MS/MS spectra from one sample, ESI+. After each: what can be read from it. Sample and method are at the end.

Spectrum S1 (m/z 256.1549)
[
> 70.066=237 <C4H8N+ (C9H14O4 lost)>
> 81.070=174 <C6H9+ (C7H13NO4 lost)>
> 84.045=471 <C4H6NO+ (C9H16O3 lost)>
> 86.097=999 <C5H12N+ (C8H10O4 lost)>
> 93.070=204 <C7H9+ (C6H13NO4 lost)>
> 95.086=207 <C7H11+ (C6H11NO4 lost)>
> 116.071=483 <C5H10NO2+ (C8H12O2 lost)>
> 124.076=279 <C7H10NO+ (C6H12O3 lost)>
> 135.117=243 <C10H15+ (C3H7NO4 lost)>
> 146.118=476 <C7H16NO2+ (C6H6O2 lost)>
> 157.102=489 <C12H13+ (CH9NO4 lost)>
> 175.112=403 <C12H15O+ (CH7NO3 lost)>
> 194.155=471 <C12H20NO+ (CH2O3 lost)>
> 197.129=666
> 203.107=866 <C13H15O2+ (2 H2O + NH3 lost)>
> 212.128=200 <C11H18NO3+ (C2H4O lost)>
> 212.165=452 <C12H22NO2+ (CO2 lost)>
> 240.160=165
]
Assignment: Composition C13H22NO4+; not identified further. Class: Carboxylic acids and derivatives. RT 2.8 min.

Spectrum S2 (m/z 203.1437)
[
> 119.086=843 <C9H11+ (C5H8O lost)>
> 120.089=80
> 157.101=47 <C12H13+ (C2H6O lost)>
> 159.117=999 <C12H15+ (C2H4O lost)>
> 160.120=138
> 203.144=160 <C14H19O+ precursor>
]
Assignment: Composition C14H19O+; not identified further. RT 2.8 min.

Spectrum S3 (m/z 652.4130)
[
> 87.044=152 <C4H7O2+>
> 89.060=999 <C4H9O2+>
> 90.063=44
> 133.086=503 <C6H13O3+>
> 177.113=108 <C8H17O4+>
]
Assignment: C28H58O15, [M+NH4]+: HO-PEG14-OH or an isomer (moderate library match). O(CCOCCOCCOCCOCCOCCOCCO)CCOCCOCCOCCOCCOCCOCCO. RT 2.8 min.

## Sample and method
Organism or sample type: Homo sapiens
Instrument: Q Exactive
Preparation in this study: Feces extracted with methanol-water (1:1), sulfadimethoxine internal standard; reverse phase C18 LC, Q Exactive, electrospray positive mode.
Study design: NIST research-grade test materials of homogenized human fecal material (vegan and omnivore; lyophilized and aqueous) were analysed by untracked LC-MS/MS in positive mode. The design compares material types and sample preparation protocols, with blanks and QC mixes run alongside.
Run details: method: Q Exactive, C18 reverse phase, positive mode; extract: methanol-water (1:1); material: feces; treatment: omnivore diet; material form: lyophilized
Dataset: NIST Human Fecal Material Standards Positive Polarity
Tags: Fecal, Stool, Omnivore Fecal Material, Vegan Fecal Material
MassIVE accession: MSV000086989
